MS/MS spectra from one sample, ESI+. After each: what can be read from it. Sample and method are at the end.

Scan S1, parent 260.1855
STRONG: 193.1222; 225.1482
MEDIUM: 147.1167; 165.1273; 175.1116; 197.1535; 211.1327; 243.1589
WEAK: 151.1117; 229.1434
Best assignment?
Composition C13H26NO4+; not identified further. Retention 496 s.
Assigned peaks: 147.1167 C11H15+; 151.1117 C10H15O+; 165.1273 C11H17O+ (loss of C2H9NO3); 175.1116 C12H15O+ (loss of CH11NO3); 193.1222 C12H17O2+ (loss of CH9NO2); 197.1535 C12H21O2+ (loss of CH5NO2); 211.1327 C12H19O3+ (loss of CH7NO); 225.1482 C13H21O3+ (loss of H2O + NH3); 229.1434 C12H21O4+ (loss of CH5N); 243.1589 C13H23O4+ (loss of NH3)

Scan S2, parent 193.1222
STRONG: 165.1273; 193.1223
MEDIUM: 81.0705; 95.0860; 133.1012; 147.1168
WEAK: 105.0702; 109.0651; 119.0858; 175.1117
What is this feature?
Composition C12H17O2+; not identified further. Retention 496 s.
Assigned peaks: 81.0705 C6H9+; 95.0860 C7H11+ (loss of C5H6O2); 105.0702 C8H9+ (loss of C4H8O2); 109.0651 C7H9O+ (loss of C5H8O); 119.0858 C9H11+ (loss of C3H6O2); 133.1012 C10H13+ (loss of C2H4O2); 147.1168 C11H15+ (loss of CH2O2); 165.1273 C11H17O+ (loss of CO); 175.1117 C12H15O+ (loss of H2O); 193.1223 C12H17O2+ precursor

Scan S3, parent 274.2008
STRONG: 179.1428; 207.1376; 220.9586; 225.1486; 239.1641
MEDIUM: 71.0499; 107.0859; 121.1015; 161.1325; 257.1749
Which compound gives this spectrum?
Composition C14H28NO4+; not identified further. Retention 498 s.
Assigned peaks: 71.0499 C4H7O+; 107.0859 C8H11+; 121.1015 C9H13+; 161.1325 C12H17+; 179.1428 C12H19O+ (loss of C2H9NO3); 207.1376 C13H19O2+ (loss of CH9NO2); 225.1486 C13H21O3+ (loss of CH7NO); 239.1641 C14H23O3+ (loss of H2O + NH3); 257.1749 C14H25O4+ (loss of NH3)

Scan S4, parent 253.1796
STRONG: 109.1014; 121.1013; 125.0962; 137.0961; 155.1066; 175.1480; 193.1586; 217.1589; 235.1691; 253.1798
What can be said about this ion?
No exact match. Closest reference: 5-hydroxyculmorin, CC1(C)C(O)CCC2(C)C3C(O)CC2(C)C(O)C31 ([M+H-H2O]+ 237.1849), shifted by +15.9949 (+O). 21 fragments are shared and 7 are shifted. That gives C15H25O3+. The formula is firmer than the structure. Retention 498 s.
Assigned peaks: 109.1014 C8H13+; 121.1013 C9H13+; 125.0962 C8H13O+; 137.0961 C9H13O+; 175.1480 C13H19+ (loss of C2H6O3); 193.1586 C13H21O+ (loss of C2H4O2); 217.1589 C15H21O+ (loss of 2 H2O); 235.1691 C15H23O2+ (loss of H2O); 253.1798 C15H25O3+ precursor

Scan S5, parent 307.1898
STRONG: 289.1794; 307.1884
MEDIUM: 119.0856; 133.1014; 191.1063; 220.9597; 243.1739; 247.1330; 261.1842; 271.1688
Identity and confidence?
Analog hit: parthenolide | C=C1C(=O)OC2C1CCC(C)=CCCC1(C)OC21 | [M+H]+ | delta +58.0419 | +C3H6O. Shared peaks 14, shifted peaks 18. That gives C18H26O4 ([M+H]+). Treat the relationship as a lead only. Retention 499 s.
Assigned peaks: 119.0856 C9H11+; 133.1014 C10H13+; 191.1063 C12H15O2+; 243.1739 C17H23O+ (loss of CH2O2 + H2O); 247.1330 C15H19O3+ (loss of C3H8O); 271.1688 C18H23O2+ (loss of 2 H2O); 289.1794 C18H25O3+ (loss of H2O); 307.1884 C18H27O4+ precursor

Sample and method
Source given for the study: environmental samples
Method: laboratory 8
Extract: PPL solid-phase extraction
Material: algae extract 45% in marine DOM
Title: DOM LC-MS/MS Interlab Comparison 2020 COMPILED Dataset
